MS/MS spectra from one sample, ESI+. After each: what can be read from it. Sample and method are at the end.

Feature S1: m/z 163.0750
**below 4%** 73.0645; 81.0332 [C5H5O+ (C5H6O lost)]; 91.0538 [C7H7+ (C3H4O2 lost)]; 102.0369; 103.0538 [C8H7+ (C2H4O2 lost)]; 107.0701; 121.9565; 140.9722
**4-15%** 55.0543 [C4H7+ (C6H4O2 lost)]; 55.9345; 73.0282 [C3H5O2+ (C7H6 lost)]; 75.0259; 83.0851; 100.9566; 101.9644; 117.0695 [C9H9+ (CH2O2 lost)]; 119.9750; 135.0805 [C9H11O+ (CO lost)]
**15-50%** 57.0701; 84.9595; 89.0595; 107.0490 [C7H7O+ (C3H4O lost)]; 121.0646 [C8H9O+ (C2H2O lost)]; 131.0493 [C9H7O+ (CH4O lost)]; 135.0438 [C8H7O2+ (C2H4 lost)]; 145.0643 [C10H9O+ (H2O lost)]
**above 50% of base peak** 105.0333 [C7H5O+ (C3H6O lost)]; 163.0751 [precursor]
Interpretation: Ion formula C10H11O2+; adduct and structure open. (p = 1.00). Retention time: 432 s.

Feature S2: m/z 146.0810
**below 4%** 59.0491; 69.0334; 70.9577; 71.0490; 75.0257; 81.0700; 85.0280; 101.0596; 101.0787; 102.0369; 105.0698; 106.0044; 113.9636; 119.0488; 126.9720
**4-15%** 73.0645 [C4H9O+ (C2H3NO2 lost)]; 82.0651 [C5H8N+ (CH2O2 + H2O lost)]; 96.9606; 103.9555; 104.0085; 105.9536; 122.0190; 123.9640; 124.0148; 128.0703 [C6H10NO2+ (H2O lost)]
**15-50%** 128.9505
**above 50% of base peak** 100.0755 [C5H10NO+ (CH2O2 lost)]; 146.0808 [precursor]
Interpretation: C6H12NO3+; most likely C6H11NO3 as [M+H]+. No structure assigned. (p = 0.94). Retention time: 430 s.

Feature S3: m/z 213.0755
**4-15%** 77.0384 [C6H5+ (C4H8O5 lost)]; 81.0335 [C5H5O+ (C5H8O4 lost)]; 81.0696 [C6H9+ (C4H4O5 lost)]; 89.0594 [C4H9O2+ (C6H4O3 lost)]; 95.0488 [C6H7O+ (C4H6O4 lost)]; 95.0853 [C7H11+ (C3H2O5 lost)]; 109.1013; 125.9862; 131.9301; 131.9509; 149.0592 [C9H9O2+ (CH2O2 + H2O lost)]; 151.0388 [C8H7O3+ (C2H6O2 lost)]; 153.0545 [C8H9O3+ (C2H4O2 lost)]; 195.1382; 196.0689
**15-50%** 113.9401; 125.0598 [C7H9O2+ (C3H4O3 lost)]; 126.9721; 135.0439 [C8H7O2+ (C2H6O3 lost)]; 140.0466 [C7H8O3+•]; 154.9671; 155.0703 [C8H11O3+ (C2H2O2 lost)]; 163.0388 [C9H7O3+ (CH6O2 lost)]; 195.0289
**above 50% of base peak** 84.9595; 107.0490 [C7H7O+ (C3H6O4 lost)]; 167.0702 [C9H11O3+ (CH2O2 lost)]; 195.0651 [C10H11O4+ (H2O lost)]
Interpretation: C10H13O5+; most likely C10H12O5 as [M+H]+. No structure assigned. (p = 0.99). Retention time: 420 s.
Structure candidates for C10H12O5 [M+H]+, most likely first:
  Danielone, COc1cc(C(=O)CO)cc(OC)c1O, p=0.10
  not listed, p=0.90

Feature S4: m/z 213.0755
**4-15%** 77.0384 [C6H5+ (C4H8O5 lost)]; 81.0333 [C5H5O+ (C5H8O4 lost)]; 81.0697 [C6H9+ (C4H4O5 lost)]; 83.0854 [C6H11+ (C4H2O5 lost)]; 89.0594 [C4H9O2+ (C6H4O3 lost)]; 108.9615; 113.9400; 125.0596 [C7H9O2+ (C3H4O3 lost)]; 125.9636; 125.9861; 131.9297; 135.1168; 149.0598 [C9H9O2+ (CH2O2 + H2O lost)]; 151.0388 [C8H7O3+ (C2H6O2 lost)]; 153.0546 [C8H9O3+ (C2H4O2 lost)]; 155.0699 [C8H11O3+ (C2H2O2 lost)]; 165.0547 [C9H9O3+ (CH4O2 lost)]; 180.0418; 196.0693
**15-50%** 79.0540 [C6H7+ (C4H6O5 lost)]; 84.9595; 135.0442 [C8H7O2+ (C2H6O3 lost)]; 140.0465 [C7H8O3+•]; 154.9669
**above 50% of base peak** 107.0491 [C7H7O+ (C3H6O4 lost)]; 163.0388 [C9H7O3+ (CH6O2 lost)]; 167.0703 [C9H11O3+ (CH2O2 lost)]; 195.0651 [C10H11O4+ (H2O lost)]
Interpretation: C10H13O5+; most likely C10H12O5 as [M+H]+. No structure assigned. (p = 0.99). Retention time: 409 s.
Structure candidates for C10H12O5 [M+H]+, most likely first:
  Danielone, COc1cc(C(=O)CO)cc(OC)c1O, p=0.10
  not listed, p=0.90

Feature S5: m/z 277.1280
**below 4%** 75.0259; 87.0075 [C3H3O3+ (C9H18O4 lost)]; 105.0181 [C3H5O4+ (C9H16O3 lost)]; 113.9638; 139.0026; 147.0433; 158.0530; 171.1381; 185.0433; 189.0201; 192.9627; 195.9123; 207.0329
**4-15%** 111.0074 [C5H3O3+ (C7H18O4 lost)]; 133.0495 [C5H9O4+ (C7H12O3 lost)]; 213.9225
**15-50%** 115.0389 [C5H7O3+ (C7H14O4 lost)]; 129.0181 [C5H5O4+ (C7H16O3 lost)]
**above 50% of base peak** 157.0494 [C7H9O4+ (C5H12O3 lost)]
Interpretation: Level 2: Triethyl citrate | C12H20O7 | [M+H]+ | CCOC(=O)CC(O)(CC(=O)OCC)C(=O)OCC. Retention time: 414 s.

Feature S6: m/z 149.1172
**below 4%** 65.0385; 72.9370; 74.0679; 84.9596; 87.0277; 87.0439; 93.0332; 93.0697; 96.0329; 105.0375; 105.9628; 107.0487; 113.9402; 113.9635; 121.0644; 131.0490
**4-15%** 89.9397; 104.0086; 105.0328; 122.0190; 130.9662
**15-50%** 121.0283; 132.0035
**above 50% of base peak** 59.0493 [C3H7O+ (C4H10O2 lost)]; 73.0647 [C4H9O+ (C3H8O2 lost)]
Interpretation: C7H17O3+; most likely C7H16O3 as [M+H]+. No structure assigned. (p = 0.97). Retention time: 416 s.

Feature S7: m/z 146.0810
**below 4%** 57.0335; 59.0493; 69.0335; 70.9576; 83.0491; 97.0644; 101.0788; 102.0367; 107.0491; 114.9713; 123.9639; 126.9719
**4-15%** 73.0649 [C4H9O+ (C2H3NO2 lost)]; 75.0259; 81.0696; 96.9608; 101.0597 [C5H9O2+ (CH3NO lost)]; 103.9553; 104.0085; 105.9539; 113.9634; 122.0193; 124.0146; 128.0704 [C6H10NO2+ (H2O lost)]
**15-50%** 82.0651 [C5H8N+ (CH2O2 + H2O lost)]; 128.9505
**above 50% of base peak** 100.0755 [C5H10NO+ (CH2O2 lost)]; 146.0810 [precursor]
Interpretation: C6H12NO3+; most likely C6H11NO3 as [M+H]+. No structure assigned. (p = 0.95). Retention time: 420 s.

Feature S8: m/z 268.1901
**4-15%** 53.0178; 57.0297; 69.0698 [C5H9+ (C10H17NO3 lost)]; 193.1224 [C12H17O2+ (C3H9NO lost)]; 242.1822
**15-50%** 98.9839
**above 50% of base peak** 177.0909; 195.1014 [C11H15O3+ (C4H11N lost)]
Interpretation: Ion formula C15H26NO3+; adduct and structure open. (p = 0.99). Retention time: 425 s.

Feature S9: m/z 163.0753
**below 4%** 55.9345; 73.0283 [C3H5O2+ (C7H6 lost)]; 73.9448; 99.9692; 102.0370; 106.0367; 135.0440 [C8H7O2+ (C2H4 lost)]
**4-15%** 72.9370; 75.0260; 77.0231; 85.0283 [C4H5O2+ (C6H6 lost)]; 100.9569; 101.9645; 107.0702; 117.0698 [C9H9+ (CH2O2 lost)]; 119.9751; 131.0490 [C9H7O+ (CH4O lost)]; 145.9301; 147.0439 [C9H7O2+ (CH4 lost)]
**15-50%** 55.0546 [C4H7+ (C6H4O2 lost)]; 57.0701; 84.9596; 89.0596; 107.0487 [C7H7O+ (C3H4O lost)]; 121.0647 [C8H9O+ (C2H2O lost)]; 145.0650 [C10H9O+ (H2O lost)]
**above 50% of base peak** 105.0334 [C7H5O+ (C3H6O lost)]; 163.0752 [precursor]
Interpretation: Ion formula C10H11O2+; adduct and structure open. (p = 1.00). Retention time: 421 s.

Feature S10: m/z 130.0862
**below 4%** 59.0492; 67.0541; 70.9416; 71.9400; 72.9370; 77.9985; 83.0490; 85.0282; 85.0646; 87.0037; 93.0364; 111.0802; 111.9681; 112.9666
**4-15%** 55.0546 [C4H7+ (C2H5NO2 lost)]; 69.0699 [C5H9+ (CH3NO2 lost)]; 71.0492 [C4H7O+ (C2H5NO lost)]; 83.0855; 84.0444 [C4H6NO+ (C2H6O lost)]; 85.0839; 88.0756 [C4H10NO+ (C2H2O lost)]; 88.1119; 89.0595 [C4H9O2+ (C2H3N lost)]
**15-50%** 73.0647 [C4H9O+ (C2H3NO lost)]; 75.0260; 113.9636
**above 50% of base peak** 84.0807 [C5H10N+ (CH2O2 lost)]; 130.0861 [precursor]
Interpretation: C6H12NO2+; most likely C6H11NO2 as [M+H]+. No structure assigned. (p = 0.98). Retention time: 402 s.

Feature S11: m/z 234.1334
**below 4%** 95.0855; 99.9605; 100.9686; 116.9633; 117.9713; 167.0697; 174.0836; 175.9767; 179.1062; 192.9615
**4-15%** 75.0260; 81.0334 [C5H5O+ (C5H15NO4 lost)]; 83.0490 [C5H7O+ (C5H13NO4 lost)]; 100.1118; 101.0596 [C5H9O2+ (C5H11NO3 lost)]; 113.9637; 144.9946; 163.0052; 175.0751; 199.0966 [C10H15O4+ (H2O + NH3 lost)]; 207.0320; 217.1953; 218.1111
**15-50%** 111.0440 [C6H7O2+ (C4H13NO3 lost)]; 155.0701 [C8H11O3+ (C2H9NO2 lost)]; 189.0209
**above 50% of base peak** 173.0808 [C8H13O4+ (C2H7NO lost)]; 217.1069 [C10H17O5+ (NH3 lost)]
Interpretation: Ion formula C10H20NO5+; adduct and structure open. (p = 1.00). Retention time: 418 s.

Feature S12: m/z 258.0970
**below 4%** 113.9632; 135.0438; 137.0587; 148.0499; 178.0573; 223.0606; 230.0896; 240.0741
**4-15%** 108.0524; 119.0491 [C8H7O+ (C3H9NO5 lost)]; 123.0440 [C7H7O2+ (C4H9NO4 lost)]; 149.0597 [C9H9O2+ (C2H7NO4 lost)]; 162.0630; 187.0390 [C11H7O3+ (H9NO3 lost)]; 195.0650 [C10H11O4+ (CH5NO2 lost)]; 206.0530; 211.0755; 229.0860; 239.0703
**15-50%** 133.0647 [C9H9O+ (C2H7NO5 lost)]; 147.0437 [C9H7O2+ (C2H9NO4 lost)]; 177.0544 [C10H9O3+ (CH7NO3 lost)]
**above 50% of base peak** 107.0490 [C7H7O+ (C4H9NO5 lost)]; 161.0595 [C10H9O2+ (CH7NO4 lost)]; 205.0493 [C11H9O4+ (2 H2O + NH3 lost)]
Interpretation: C11H16NO6+; most likely C11H12O6 as [M+NH4]+. No structure assigned. (p = 0.99). Retention time: 410 s.
Structure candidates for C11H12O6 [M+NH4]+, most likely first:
  Eucomic acid, O=C(O)CC(O)(Cc1ccc(O)cc1)C(=O)O, p=0.32
  not listed, p=0.68

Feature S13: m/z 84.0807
**4-15%** 57.0336; 61.0213
**15-50%** 56.0497 [C3H6N+ (C2H4 lost)]; 56.9649; 67.0542 [C5H7+ (NH3 lost)]
**above 50% of base peak** 55.0544 [C4H7+ (CH3N lost)]; 84.0805 [precursor]
Interpretation: Ion formula C5H10N+; adduct and structure open. (p = 1.00). Retention time: 410 s.

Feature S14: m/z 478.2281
**below 4%** 92.8988; 123.9151; 127.0388 [C6H7O3+]; 127.0856; 173.0603 [C11H9O2+]; 185.0959 [C13H13O+]; 290.8884
**4-15%** 131.0489 [C9H7O+]; 145.0492 [C6H9O4+]; 173.0958 [C12H13O+]; 191.1074; 215.1057 [C14H15O2+]; 268.8644; 353.1217
**15-50%** 85.0282 [C4H5O2+]; 87.0440 [C4H7O2+]; 133.0493 [C5H9O4+]; 149.0593 [C9H9O2+]; 149.0960 [C10H13O+]; 150.0756 [C5H12NO4+]; 203.0701 [C12H11O3+]; 245.1176 [C15H17O3+]
**above 50% of base peak** 69.0335 [C4H5O+]; 97.0283 [C5H5O2+]; 107.0491 [C7H7O+]; 115.0389 [C5H7O3+]
Interpretation: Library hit: CC(CCc1ccc(O)cc1)OC1OC(COC2OCC(O)(CO)C2O)C(O)C(O)C1O; C21H32O11; [M+NH4]+. Isomers are not excluded. Retention time: 417 s.

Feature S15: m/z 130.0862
**below 4%** 59.0492; 67.0541; 69.0335; 70.9416; 71.9401; 77.9986; 83.0490; 85.0839; 87.0038; 89.0417; 93.0364; 111.0804; 112.9665; 127.9792
**4-15%** 55.0545 [C4H7+ (C2H5NO2 lost)]; 69.0700 [C5H9+ (CH3NO2 lost)]; 71.0490 [C4H7O+ (C2H5NO lost)]; 83.0852; 84.0442 [C4H6NO+ (C2H6O lost)]; 88.0756 [C4H10NO+ (C2H2O lost)]; 88.1119; 89.0596 [C4H9O2+ (C2H3N lost)]; 111.9683
**15-50%** 73.0647 [C4H9O+ (C2H3NO lost)]; 75.0260; 113.9636
**above 50% of base peak** 84.0807 [C5H10N+ (CH2O2 lost)]; 130.0862 [precursor]
Interpretation: C6H12NO2+; most likely C6H11NO2 as [M+H]+. No structure assigned. (p = 0.98). Retention time: 416 s.

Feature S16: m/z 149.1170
**below 4%** 60.0525; 65.0386; 80.9923; 84.9593; 87.0437; 93.0332; 93.0695; 108.0519; 112.9555; 113.9399; 113.9635; 122.0316; 131.0491; 131.9296; 145.0170
**4-15%** 74.0680; 89.9399; 96.0329; 104.0085; 105.0329; 107.0490; 121.0644; 122.0191; 130.9663
**15-50%** 121.0283; 132.0034
**above 50% of base peak** 59.0493 [C3H7O+ (C4H10O2 lost)]; 73.0647 [C4H9O+ (C3H8O2 lost)]
Interpretation: C7H17O3+; most likely C7H16O3 as [M+H]+. No structure assigned. (p = 0.97). Retention time: 428 s.

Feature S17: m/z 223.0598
**below 4%** 73.0647; 88.0754; 97.9686; 107.0487; 113.9635; 134.0679; 137.9638; 141.9584; 162.0621; 175.0746; 182.9615; 187.0388; 205.0495; 223.0601 [precursor]
**4-15%** 133.0646 [C9H9O+ (C2H2O4 lost)]; 150.0263; 177.0544 [C10H9O3+ (CH2O2 lost)]
**15-50%** 161.0594 [C10H9O2+ (CH2O3 lost)]
**above 50% of base peak** 149.0231 [C8H5O3+ (C3H6O2 lost)]
Interpretation: C11H11O5+; most likely C11H10O5 as [M+H]+. No structure assigned. (p = 0.90). Retention time: 423 s.
Structure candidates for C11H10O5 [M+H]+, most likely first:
  ethyl 2-(1,3-benzodioxol-5-yl)-2-oxoacetate, CCOC(=O)C(=O)c1ccc2c(c1)OCO2, p=0.05
  2-(2-oxopropoxycarbonyl)benzoic acid, CC(=O)COC(=O)c1ccccc1C(=O)O, p=0.04
  2-(oxiran-2-ylmethoxycarbonyl)benzoic acid, O=C(O)c1ccccc1C(=O)OCC1CO1, p=0.03
  not listed, p=0.88

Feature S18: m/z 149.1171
**below 4%** 65.0387; 71.9292; 72.9370; 74.0679; 75.0259; 80.9926; 87.0439; 93.0335; 93.0700; 105.9629; 107.0860; 107.9504; 131.0492; 131.9299; 131.9505
**4-15%** 84.9595; 89.9398; 104.0085; 105.0334; 112.9557; 113.9401; 113.9636; 122.0195
**15-50%** 121.0284; 130.9663; 132.0035
**above 50% of base peak** 59.0494 [C3H7O+ (C4H10O2 lost)]; 73.0648 [C4H9O+ (C3H8O2 lost)]
Interpretation: C7H17O3+; most likely C7H16O3 as [M+H]+. No structure assigned. (p = 0.98). Retention time: 406 s.

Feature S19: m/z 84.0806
**4-15%** 56.9651; 59.0122; 79.9220
**15-50%** 55.0544 [C4H7+ (CH3N lost)]; 56.0497 [C3H6N+ (C2H4 lost)]; 67.0545 [C5H7+ (NH3 lost)]
**above 50% of base peak** 84.0807 [precursor]
Interpretation: Ion formula C5H10N+; adduct and structure open. (p = 1.00). Retention time: 425 s.

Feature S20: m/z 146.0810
**below 4%** 55.9344; 59.0490; 69.0333; 75.0258; 81.0695; 83.0490; 85.9451; 86.0596; 91.0539; 101.0593; 101.0788; 105.0698; 106.0041; 110.0081; 126.9720
**4-15%** 73.0645 [C4H9O+ (C2H3NO2 lost)]; 103.9551; 104.0085; 105.9539; 114.9711; 122.0189; 124.0148; 128.0700 [C6H10NO2+ (H2O lost)]
**15-50%** 82.0648 [C5H8N+ (CH2O2 + H2O lost)]; 96.9607; 128.9506
**above 50% of base peak** 100.0755 [C5H10NO+ (CH2O2 lost)]; 146.0809 [precursor]
Interpretation: C6H12NO3+; most likely C6H11NO3 as [M+H]+. No structure assigned. Class: Carboxylic acids and derivatives. (p = 0.95). Retention time: 403 s.

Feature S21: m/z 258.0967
**below 4%** 69.0335; 138.1740; 215.9101; 239.0911; 241.8215
**4-15%** 137.0596 [C8H9O2+ (C3H7NO4 lost)]; 149.0590 [C9H9O2+ (C2H7NO4 lost)]; 165.0546 [C9H9O3+ (C2H7NO3 lost)]; 206.0530
**15-50%** 123.0438 [C7H7O2+ (C4H9NO4 lost)]; 133.0644 [C9H9O+ (C2H7NO5 lost)]; 177.0543 [C10H9O3+ (CH7NO3 lost)]; 195.0652 [C10H11O4+ (CH5NO2 lost)]
**above 50% of base peak** 107.0489 [C7H7O+ (C4H9NO5 lost)]; 161.0596 [C10H9O2+ (CH7NO4 lost)]; 205.0490 [C11H9O4+ (2 H2O + NH3 lost)]
Interpretation: C11H16NO6+; most likely C11H12O6 as [M+NH4]+. No structure assigned. (p = 0.98). Retention time: 430 s.
Structure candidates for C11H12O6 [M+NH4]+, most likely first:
  Eucomic acid, O=C(O)CC(O)(Cc1ccc(O)cc1)C(=O)O, p=0.32
  not listed, p=0.68

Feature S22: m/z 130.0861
**below 4%** 67.0541; 71.9400; 72.9368; 77.9985; 78.9968; 83.0490; 87.0038; 89.0415; 103.0544; 111.9681
**4-15%** 55.0545 [C4H7+ (C2H5NO2 lost)]; 69.0697 [C5H9+ (CH3NO2 lost)]; 70.9415; 71.0488 [C4H7O+ (C2H5NO lost)]; 83.0851; 84.0442 [C4H6NO+ (C2H6O lost)]; 85.0838; 88.0755 [C4H10NO+ (C2H2O lost)]; 88.1120; 89.0596 [C4H9O2+ (C2H3N lost)]; 93.0364; 111.0803; 127.9791
**15-50%** 73.0647 [C4H9O+ (C2H3NO lost)]; 75.0260; 113.9634
**above 50% of base peak** 84.0806 [C5H10N+ (CH2O2 lost)]; 130.0860 [precursor]
Interpretation: C6H12NO2+; most likely C6H11NO2 as [M+H]+. No structure assigned. (p = 0.96). Retention time: 429 s.
Structure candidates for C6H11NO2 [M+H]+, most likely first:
  Pipecolic acid, O=C(O)C1CCCCN1, p=0.11
  cycloleucine, NC1(C(=O)O)CCCC1, p=0.04
  not listed, p=0.85

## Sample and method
Listed for the study as a whole: Aspergillaceae sp., Meruliaceae sp.
MS platform: Q Exactive Plus
Preparation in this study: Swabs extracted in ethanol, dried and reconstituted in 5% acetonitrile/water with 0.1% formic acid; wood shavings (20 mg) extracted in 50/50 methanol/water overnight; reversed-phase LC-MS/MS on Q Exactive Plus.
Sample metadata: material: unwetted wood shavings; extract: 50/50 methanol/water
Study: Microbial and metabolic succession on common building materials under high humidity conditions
Keywords: metabolomics, built environment, wood
